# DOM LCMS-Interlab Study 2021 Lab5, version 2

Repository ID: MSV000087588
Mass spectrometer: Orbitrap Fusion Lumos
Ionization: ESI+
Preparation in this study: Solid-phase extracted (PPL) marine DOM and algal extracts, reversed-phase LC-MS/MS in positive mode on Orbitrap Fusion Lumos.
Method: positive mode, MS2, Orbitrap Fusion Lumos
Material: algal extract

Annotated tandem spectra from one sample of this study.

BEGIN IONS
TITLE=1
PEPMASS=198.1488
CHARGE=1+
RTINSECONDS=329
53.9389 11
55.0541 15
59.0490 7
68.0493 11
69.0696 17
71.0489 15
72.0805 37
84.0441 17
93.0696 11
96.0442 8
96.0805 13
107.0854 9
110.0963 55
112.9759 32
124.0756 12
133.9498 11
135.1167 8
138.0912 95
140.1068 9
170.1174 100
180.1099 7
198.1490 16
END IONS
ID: Composition C11H20NO2+; not identified further.
Annotated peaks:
198.1490: precursor
170.1174: C9H16NO2+ (loss of C2H4)
140.1068: C8H14NO+ (loss of C3H6O)
138.0912: C8H12NO+ (loss of C3H8O)
135.1167: C10H15+ (loss of CH5NO2)
124.0756: C7H10NO+ (loss of C4H10O)
110.0963: C7H12N+ (loss of C4H8O2)
107.0854: C8H11+ (loss of C3H9NO2)
96.0805: C6H10N+
96.0442: C5H6NO+
93.0696: C7H9+
84.0441: C4H6NO+
72.0805: C4H10N+
71.0489: C4H7O+
69.0696: C5H9+
68.0493: C4H6N+
59.0490: C3H7O+
55.0541: C4H7+

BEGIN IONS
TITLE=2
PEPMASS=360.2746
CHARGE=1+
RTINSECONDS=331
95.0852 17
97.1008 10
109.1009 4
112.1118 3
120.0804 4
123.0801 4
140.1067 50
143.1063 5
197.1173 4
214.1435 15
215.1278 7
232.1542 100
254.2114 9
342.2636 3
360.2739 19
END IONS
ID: Likely formula C19H37NO5 ([M+H]+, ion C19H38NO5+).
Annotated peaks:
360.2739: precursor
254.2114: C15H28NO2+
232.1542: C11H22NO4+
215.1278: C11H19O4+
214.1435: C11H20NO3+
197.1173: C11H17O3+
143.1063: C8H15O2+
140.1067: C8H14NO+
97.1008: C7H13+
95.0852: C7H11+

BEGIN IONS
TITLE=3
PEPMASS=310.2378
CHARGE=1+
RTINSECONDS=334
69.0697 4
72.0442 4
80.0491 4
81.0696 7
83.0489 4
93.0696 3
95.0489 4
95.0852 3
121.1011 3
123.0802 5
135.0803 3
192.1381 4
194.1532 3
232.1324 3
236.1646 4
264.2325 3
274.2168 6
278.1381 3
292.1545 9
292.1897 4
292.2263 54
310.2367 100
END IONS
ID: Likely formula C18H31NO3 ([M+H]+, ion C18H32NO3+).
Annotated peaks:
310.2367: precursor
292.2263: C18H30NO2+ (loss of H2O)
274.2168: C18H28NO+ (loss of 2 H2O)
264.2325: C17H30NO+ (loss of CH2O2)
236.1646: C14H22NO2+ (loss of C4H10O)
194.1532: C12H20NO+
192.1381: C12H18NO+
135.0803: C9H11O+
123.0802: C8H11O+
121.1011: C9H13+
95.0852: C7H11+
95.0489: C6H7O+
93.0696: C7H9+
83.0489: C5H7O+
81.0696: C6H9+
80.0491: C5H6N+
72.0442: C3H6NO+
69.0697: C5H9+

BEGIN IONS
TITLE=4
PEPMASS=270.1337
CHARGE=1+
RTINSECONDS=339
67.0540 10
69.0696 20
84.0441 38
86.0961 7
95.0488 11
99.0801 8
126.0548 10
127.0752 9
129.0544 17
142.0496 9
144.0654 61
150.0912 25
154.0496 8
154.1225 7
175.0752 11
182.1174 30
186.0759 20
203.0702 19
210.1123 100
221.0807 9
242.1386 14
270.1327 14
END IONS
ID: Composition C13H20NO5+; not identified further. Likely class: Carboxylic acids and derivatives.
Annotated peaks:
270.1327: precursor
242.1386: C12H20NO4+ (loss of CO)
221.0807: C12H13O4+ (loss of CH7NO)
210.1123: C11H16NO3+ (loss of C2H4O2)
203.0702: C12H11O3+ (loss of CH9NO2)
186.0759: C8H12NO4+ (loss of C5H8O)
182.1174: C10H16NO2+ (loss of C3H4O3)
175.0752: C11H11O2+ (loss of C2H9NO3)
154.1225: C9H16NO+
154.0496: C7H8NO3+
150.0912: C9H12NO+
144.0654: C6H10NO3+
142.0496: C6H8NO3+
129.0544: C6H9O3+
127.0752: C7H11O2+
126.0548: C6H8NO2+
99.0801: C6H11O+
95.0488: C6H7O+
86.0961: C5H12N+
84.0441: C4H6NO+
69.0696: C5H9+
67.0540: C5H7+

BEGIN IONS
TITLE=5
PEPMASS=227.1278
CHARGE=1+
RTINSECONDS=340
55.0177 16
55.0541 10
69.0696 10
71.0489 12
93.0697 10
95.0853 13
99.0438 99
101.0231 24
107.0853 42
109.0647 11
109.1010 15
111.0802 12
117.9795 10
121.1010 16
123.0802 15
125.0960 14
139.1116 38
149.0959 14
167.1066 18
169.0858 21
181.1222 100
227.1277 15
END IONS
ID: Likely formula C12H18O4 ([M+H]+, ion C12H19O4+).
Annotated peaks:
227.1277: precursor
181.1222: C11H17O2+ (loss of CH2O2)
169.0858: C9H13O3+ (loss of C3H6O)
167.1066: C10H15O2+ (loss of C2H4O2)
149.0959: C10H13O+ (loss of C2H6O3)
139.1116: C9H15O+ (loss of C3H4O3)
125.0960: C8H13O+
123.0802: C8H11O+
121.1010: C9H13+
111.0802: C7H11O+
109.1010: C8H13+
109.0647: C7H9O+
107.0853: C8H11+
101.0231: C4H5O3+
99.0438: C5H7O2+
95.0853: C7H11+
93.0697: C7H9+
71.0489: C4H7O+
69.0696: C5H9+
55.0541: C4H7+
55.0177: C3H3O+

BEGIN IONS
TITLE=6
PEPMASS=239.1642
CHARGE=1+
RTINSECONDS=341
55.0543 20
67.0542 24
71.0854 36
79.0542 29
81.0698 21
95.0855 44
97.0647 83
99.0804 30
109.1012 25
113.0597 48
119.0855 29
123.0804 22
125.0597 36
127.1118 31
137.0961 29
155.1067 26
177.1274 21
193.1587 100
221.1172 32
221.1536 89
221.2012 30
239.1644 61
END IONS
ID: Composition C14H23O3+; not identified further.
Annotated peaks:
239.1644: precursor
221.1536: C14H21O2+ (loss of H2O)
193.1587: C13H21O+ (loss of CH2O2)
177.1274: C12H17O+ (loss of C2H6O2)
155.1067: C9H15O2+ (loss of C5H8O)
137.0961: C9H13O+
127.1118: C8H15O+
125.0597: C7H9O2+
123.0804: C8H11O+
119.0855: C9H11+
113.0597: C6H9O2+
109.1012: C8H13+
99.0804: C6H11O+
97.0647: C6H9O+
95.0855: C7H11+
81.0698: C6H9+
79.0542: C6H7+
71.0854: C5H11+
67.0542: C5H7+
55.0543: C4H7+

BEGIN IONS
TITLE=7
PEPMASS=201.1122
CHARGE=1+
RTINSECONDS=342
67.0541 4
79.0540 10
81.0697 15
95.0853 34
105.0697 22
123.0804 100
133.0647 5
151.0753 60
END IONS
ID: Composition C10H17O4+; not identified further.
Annotated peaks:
151.0753: C9H11O2+ (loss of CH6O2)
133.0647: C9H9O+ (loss of CH8O3)
123.0804: C8H11O+ (loss of C2H6O3)
105.0697: C8H9+ (loss of C2H8O4)
95.0853: C7H11+
81.0697: C6H9+
79.0540: C6H7+

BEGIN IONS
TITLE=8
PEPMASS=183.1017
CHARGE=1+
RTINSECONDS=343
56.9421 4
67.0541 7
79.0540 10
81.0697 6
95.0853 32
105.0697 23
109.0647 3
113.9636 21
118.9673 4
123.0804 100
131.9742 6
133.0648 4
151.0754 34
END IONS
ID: Level 3: related to the [M+H]+ ion of 2,6-Dimethoxy-4-methylphenol, COc1cc(C)cc(OC)c1O, with +CH2 (+14.0157 Da). (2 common, 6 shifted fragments) Ion C10H15O3+, neutral C10H14O3. The scaffold is a hypothesis.
Annotated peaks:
151.0754: C9H11O2+ (loss of CH4O)
123.0804: C8H11O+ (loss of C2H4O2)
109.0647: C7H9O+ (loss of C3H6O2)
105.0697: C8H9+ (loss of C2H6O3)
95.0853: C7H11+ (loss of C3H4O3)
81.0697: C6H9+
79.0540: C6H7+
67.0541: C5H7+

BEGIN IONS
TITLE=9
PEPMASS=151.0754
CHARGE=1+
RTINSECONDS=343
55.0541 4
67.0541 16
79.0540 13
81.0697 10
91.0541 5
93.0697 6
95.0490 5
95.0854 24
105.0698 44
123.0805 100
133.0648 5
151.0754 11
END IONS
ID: Composition C9H11O2+; not identified further.
Annotated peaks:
151.0754: precursor
133.0648: C9H9O+ (loss of H2O)
123.0805: C8H11O+ (loss of CO)
105.0698: C8H9+ (loss of CH2O2)
95.0854: C7H11+ (loss of C2O2)
95.0490: C6H7O+ (loss of C3H4O)
93.0697: C7H9+ (loss of C2H2O2)
91.0541: C7H7+ (loss of C2H4O2)
81.0697: C6H9+ (loss of C3H2O2)
79.0540: C6H7+ (loss of C3H4O2)
67.0541: C5H7+ (loss of C4H4O2)

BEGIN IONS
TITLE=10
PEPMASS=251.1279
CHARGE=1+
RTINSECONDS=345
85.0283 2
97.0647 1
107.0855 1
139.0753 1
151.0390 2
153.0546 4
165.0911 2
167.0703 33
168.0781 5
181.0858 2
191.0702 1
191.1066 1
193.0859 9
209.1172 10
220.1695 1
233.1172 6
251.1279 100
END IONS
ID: Likely formula C14H18O4 ([M+H]+, ion C14H19O4+).
Annotated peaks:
251.1279: precursor
233.1172: C14H17O3+ (loss of H2O)
209.1172: C12H17O3+ (loss of C2H2O)
193.0859: C11H13O3+ (loss of C3H6O)
181.0858: C10H13O3+ (loss of C4H6O)
168.0781: C9H12O3+•
167.0703: C9H11O3+ (loss of C5H8O)
165.0911: C10H13O2+ (loss of C4H6O2)
153.0546: C8H9O3+ (loss of C6H10O)
151.0390: C8H7O3+
85.0283: C4H5O2+

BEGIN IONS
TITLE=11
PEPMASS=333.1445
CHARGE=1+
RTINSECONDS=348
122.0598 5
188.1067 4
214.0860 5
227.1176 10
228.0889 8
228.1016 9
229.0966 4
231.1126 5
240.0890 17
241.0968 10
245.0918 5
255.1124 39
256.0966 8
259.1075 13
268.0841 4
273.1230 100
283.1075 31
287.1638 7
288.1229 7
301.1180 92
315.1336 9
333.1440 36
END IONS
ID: Likely formula C17H20N2O5 ([M+H]+, ion C17H21N2O5+).
Annotated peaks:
333.1440: precursor
315.1336: C17H19N2O4+ (loss of H2O)
301.1180: C16H17N2O4+ (loss of CH4O)
288.1229: C16H18NO4+ (loss of CH3NO)
283.1075: C16H15N2O3+ (loss of CH6O2)
273.1230: C15H17N2O3+ (loss of C2H4O2)
259.1075: C14H15N2O3+ (loss of C3H6O2)
256.0966: C15H14NO3+ (loss of C2H7NO2)
255.1124: C15H15N2O2+ (loss of C2H6O3)
245.0918: C13H13N2O3+ (loss of C4H8O2)
241.0968: C14H13N2O2+ (loss of C3H8O3)
240.0890: C14H12N2O2+•
231.1126: C13H15N2O2+
229.0966: C13H13N2O2+
228.1016: C14H14NO2+
227.1176: C14H15N2O+
214.0860: C13H12NO2+
122.0598: C7H8NO+

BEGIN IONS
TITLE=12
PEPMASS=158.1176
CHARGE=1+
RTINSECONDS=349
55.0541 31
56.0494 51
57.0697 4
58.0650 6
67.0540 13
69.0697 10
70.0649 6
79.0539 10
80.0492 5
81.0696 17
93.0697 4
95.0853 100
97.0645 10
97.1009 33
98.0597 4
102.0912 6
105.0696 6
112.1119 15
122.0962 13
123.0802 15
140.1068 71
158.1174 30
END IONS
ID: Composition C8H16NO2+; not identified further.
Annotated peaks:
158.1174: precursor
140.1068: C8H14NO+ (loss of H2O)
123.0802: C8H11O+ (loss of H2O + NH3)
122.0962: C8H12N+ (loss of 2 H2O)
112.1119: C7H14N+ (loss of CH2O2)
105.0696: C8H9+ (loss of 2 H2O + NH3)
102.0912: C5H12NO+ (loss of C3H4O)
98.0597: C5H8NO+ (loss of C3H8O)
97.1009: C7H13+ (loss of CH3NO2)
97.0645: C6H9O+ (loss of C2H7NO)
95.0853: C7H11+ (loss of CH5NO2)
81.0696: C6H9+ (loss of C2H7NO2)
80.0492: C5H6N+ (loss of C3H10O2)
79.0539: C6H7+ (loss of C2H9NO2)
70.0649: C4H8N+ (loss of C4H8O2)
69.0697: C5H9+ (loss of C3H7NO2)
67.0540: C5H7+ (loss of C3H9NO2)
58.0650: C3H8N+
57.0697: C4H9+
56.0494: C3H6N+
55.0541: C4H7+

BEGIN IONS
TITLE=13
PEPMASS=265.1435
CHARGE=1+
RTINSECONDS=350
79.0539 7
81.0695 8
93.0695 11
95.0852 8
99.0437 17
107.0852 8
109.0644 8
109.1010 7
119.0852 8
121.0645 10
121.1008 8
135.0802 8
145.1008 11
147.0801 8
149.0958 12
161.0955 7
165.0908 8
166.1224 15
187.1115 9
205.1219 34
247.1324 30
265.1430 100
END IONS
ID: Composition C15H21O4+; not identified further.
Annotated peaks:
265.1430: precursor
247.1324: C15H19O3+ (loss of H2O)
205.1219: C13H17O2+ (loss of C2H4O2)
187.1115: C13H15O+ (loss of C2H6O3)
165.0908: C10H13O2+
161.0955: C11H13O+
149.0958: C10H13O+
147.0801: C10H11O+
145.1008: C11H13+
135.0802: C9H11O+
121.1008: C9H13+
121.0645: C8H9O+
119.0852: C9H11+
109.1010: C8H13+
109.0644: C7H9O+
107.0852: C8H11+
99.0437: C5H7O2+
95.0852: C7H11+
93.0695: C7H9+
81.0695: C6H9+
79.0539: C6H7+
Candidates, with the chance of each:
artemisinin, CC1CCC2C(C)C(=O)OC3OC4(C)CCC1C32OO4 as [M+H-H2O]+: 17%
3-Deoxy-11,13-dihydroisosecotanapartholide, CC(=O)CCC1C(C)C(=O)OC1C1=C(C)CCC1=O as [M+H]+: 3%
none of these: 80%

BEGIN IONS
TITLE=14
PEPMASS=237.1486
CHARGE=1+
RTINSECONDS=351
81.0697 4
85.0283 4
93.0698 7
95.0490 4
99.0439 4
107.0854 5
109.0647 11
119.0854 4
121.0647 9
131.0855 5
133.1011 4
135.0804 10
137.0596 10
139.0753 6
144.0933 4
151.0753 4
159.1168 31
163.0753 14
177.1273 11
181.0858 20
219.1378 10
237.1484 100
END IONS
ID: Likely formula C14H20O3 ([M+H]+, ion C14H21O3+).
Annotated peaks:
237.1484: precursor
219.1378: C14H19O2+ (loss of H2O)
181.0858: C10H13O3+ (loss of C4H8)
177.1273: C12H17O+ (loss of C2H4O2)
163.0753: C10H11O2+ (loss of C4H10O)
159.1168: C12H15+ (loss of C2H6O3)
151.0753: C9H11O2+ (loss of C5H10O)
144.0933: C11H12+•
139.0753: C8H11O2+ (loss of C6H10O)
137.0596: C8H9O2+
135.0804: C9H11O+
133.1011: C10H13+
131.0855: C10H11+
121.0647: C8H9O+
119.0854: C9H11+
109.0647: C7H9O+
107.0854: C8H11+
99.0439: C5H7O2+
95.0490: C6H7O+
93.0698: C7H9+
85.0283: C4H5O2+
81.0697: C6H9+

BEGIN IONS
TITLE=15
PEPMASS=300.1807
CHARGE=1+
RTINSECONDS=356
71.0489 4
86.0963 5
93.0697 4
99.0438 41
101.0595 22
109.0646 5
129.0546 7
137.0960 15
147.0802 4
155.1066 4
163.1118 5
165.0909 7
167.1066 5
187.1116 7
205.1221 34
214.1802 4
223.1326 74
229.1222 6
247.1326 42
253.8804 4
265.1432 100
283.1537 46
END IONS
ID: Likely formula C15H22O5 ([M+NH4]+, ion C15H26NO5+).
Annotated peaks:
283.1537: C15H23O5+ (loss of NH3)
265.1432: C15H21O4+ (loss of H2O + NH3)
247.1326: C15H19O3+ (loss of 2 H2O + NH3)
229.1222: C15H17O2+ (loss of H9NO3)
223.1326: C13H19O3+ (loss of C2H7NO2)
214.1802: C12H24NO2+ (loss of C3H2O3)
205.1221: C13H17O2+ (loss of C2H9NO3)
187.1116: C13H15O+
167.1066: C10H15O2+
165.0909: C10H13O2+
163.1118: C11H15O+
155.1066: C9H15O2+
137.0960: C9H13O+
129.0546: C6H9O3+
109.0646: C7H9O+
101.0595: C5H9O2+
99.0438: C5H7O2+
71.0489: C4H7O+
Candidates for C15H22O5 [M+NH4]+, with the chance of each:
2,5,8,11,14-Pentadecanepentone, CC(=O)CCC(=O)CCC(=O)CCC(=O)CCC(C)=O: 13%
none of these: 87%

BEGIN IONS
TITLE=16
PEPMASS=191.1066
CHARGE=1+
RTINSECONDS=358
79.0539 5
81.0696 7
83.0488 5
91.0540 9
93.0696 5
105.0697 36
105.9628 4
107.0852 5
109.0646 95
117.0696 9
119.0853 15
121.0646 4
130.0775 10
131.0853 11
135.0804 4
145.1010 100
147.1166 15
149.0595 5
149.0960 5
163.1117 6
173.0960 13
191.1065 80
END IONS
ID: Composition C12H15O2+; not identified further.
Annotated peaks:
191.1065: precursor
173.0960: C12H13O+ (loss of H2O)
163.1117: C11H15O+ (loss of CO)
149.0960: C10H13O+ (loss of C2H2O)
149.0595: C9H9O2+ (loss of C3H6)
147.1166: C11H15+ (loss of CO2)
145.1010: C11H13+ (loss of CH2O2)
131.0853: C10H11+ (loss of C2H4O2)
121.0646: C8H9O+ (loss of C4H6O)
119.0853: C9H11+ (loss of C3H4O2)
117.0696: C9H9+ (loss of C3H6O2)
109.0646: C7H9O+ (loss of C5H6O)
107.0852: C8H11+ (loss of C4H4O2)
105.0697: C8H9+ (loss of C4H6O2)
93.0696: C7H9+ (loss of C5H6O2)
91.0540: C7H7+
83.0488: C5H7O+
81.0696: C6H9+
79.0539: C6H7+

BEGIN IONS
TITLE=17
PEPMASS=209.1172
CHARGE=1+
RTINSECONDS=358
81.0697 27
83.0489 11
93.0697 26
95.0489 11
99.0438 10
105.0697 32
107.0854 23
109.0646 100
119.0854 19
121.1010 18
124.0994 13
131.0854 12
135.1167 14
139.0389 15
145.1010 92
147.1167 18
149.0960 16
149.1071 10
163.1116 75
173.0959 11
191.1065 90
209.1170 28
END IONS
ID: Composition C12H17O3+; not identified further.
Annotated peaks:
209.1170: precursor
191.1065: C12H15O2+ (loss of H2O)
173.0959: C12H13O+ (loss of 2 H2O)
163.1116: C11H15O+ (loss of CH2O2)
149.0960: C10H13O+ (loss of C2H4O2)
147.1167: C11H15+ (loss of CH2O3)
145.1010: C11H13+ (loss of CH2O2 + H2O)
139.0389: C7H7O3+ (loss of C5H10)
135.1167: C10H15+ (loss of C2H2O3)
131.0854: C10H11+ (loss of C2H6O3)
121.1010: C9H13+ (loss of C3H4O3)
119.0854: C9H11+ (loss of C3H6O3)
109.0646: C7H9O+
107.0854: C8H11+
105.0697: C8H9+
99.0438: C5H7O2+
95.0489: C6H7O+
93.0697: C7H9+
83.0489: C5H7O+
81.0697: C6H9+

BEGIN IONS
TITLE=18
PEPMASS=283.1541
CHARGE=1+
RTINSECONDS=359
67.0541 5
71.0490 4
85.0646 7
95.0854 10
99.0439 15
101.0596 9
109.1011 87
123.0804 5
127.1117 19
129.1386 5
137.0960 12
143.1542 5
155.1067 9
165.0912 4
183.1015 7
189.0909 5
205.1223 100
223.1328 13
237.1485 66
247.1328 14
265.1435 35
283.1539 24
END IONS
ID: Composition C15H23O5+; not identified further.
Annotated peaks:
283.1539: precursor
265.1435: C15H21O4+ (loss of H2O)
247.1328: C15H19O3+ (loss of 2 H2O)
237.1485: C14H21O3+ (loss of CH2O2)
223.1328: C13H19O3+ (loss of C2H4O2)
205.1223: C13H17O2+ (loss of C2H6O3)
189.0909: C12H13O2+ (loss of C3H10O3)
183.1015: C10H15O3+
165.0912: C10H13O2+
155.1067: C9H15O2+
137.0960: C9H13O+
127.1117: C8H15O+
123.0804: C8H11O+
109.1011: C8H13+
101.0596: C5H9O2+
99.0439: C5H7O2+
95.0854: C7H11+
85.0646: C5H9O+
71.0490: C4H7O+
67.0541: C5H7+

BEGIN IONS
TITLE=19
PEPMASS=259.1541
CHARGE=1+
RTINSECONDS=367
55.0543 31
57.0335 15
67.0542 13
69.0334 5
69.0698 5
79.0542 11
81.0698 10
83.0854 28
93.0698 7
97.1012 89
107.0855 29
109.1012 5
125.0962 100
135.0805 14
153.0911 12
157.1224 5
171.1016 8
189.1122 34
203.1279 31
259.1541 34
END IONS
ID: Composition C13H23O5+; not identified further. Likely class: Fatty Acyls. May be an in-source fragment.
Annotated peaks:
259.1541: precursor
203.1279: C10H19O4+ (loss of C3H4O)
189.1122: C9H17O4+ (loss of C4H6O)
171.1016: C9H15O3+ (loss of C4H8O2)
157.1224: C9H17O2+
153.0911: C9H13O2+
135.0805: C9H11O+
125.0962: C8H13O+
109.1012: C8H13+
107.0855: C8H11+
97.1012: C7H13+
93.0698: C7H9+
83.0854: C6H11+
81.0698: C6H9+
79.0542: C6H7+
69.0698: C5H9+
69.0334: C4H5O+
67.0542: C5H7+
57.0335: C3H5O+
55.0543: C4H7+

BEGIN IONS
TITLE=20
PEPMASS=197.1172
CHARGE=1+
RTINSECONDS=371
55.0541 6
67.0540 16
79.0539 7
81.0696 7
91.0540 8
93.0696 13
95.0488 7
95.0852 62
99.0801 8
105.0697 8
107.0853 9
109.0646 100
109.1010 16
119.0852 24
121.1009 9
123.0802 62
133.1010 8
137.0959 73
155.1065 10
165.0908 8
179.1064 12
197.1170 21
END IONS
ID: Composition C11H17O3+; not identified further.
Annotated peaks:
197.1170: precursor
179.1064: C11H15O2+ (loss of H2O)
165.0908: C10H13O2+ (loss of CH4O)
155.1065: C9H15O2+ (loss of C2H2O)
137.0959: C9H13O+ (loss of C2H4O2)
133.1010: C10H13+ (loss of CH2O2 + H2O)
123.0802: C8H11O+ (loss of C3H6O2)
121.1009: C9H13+ (loss of C2H4O3)
119.0852: C9H11+ (loss of C2H6O3)
109.1010: C8H13+ (loss of C3H4O3)
109.0646: C7H9O+ (loss of C4H8O2)
107.0853: C8H11+ (loss of C3H6O3)
105.0697: C8H9+ (loss of C3H8O3)
99.0801: C6H11O+ (loss of C5H6O2)
95.0852: C7H11+
95.0488: C6H7O+
93.0696: C7H9+
91.0540: C7H7+
81.0696: C6H9+
79.0539: C6H7+
67.0540: C5H7+
55.0541: C4H7+
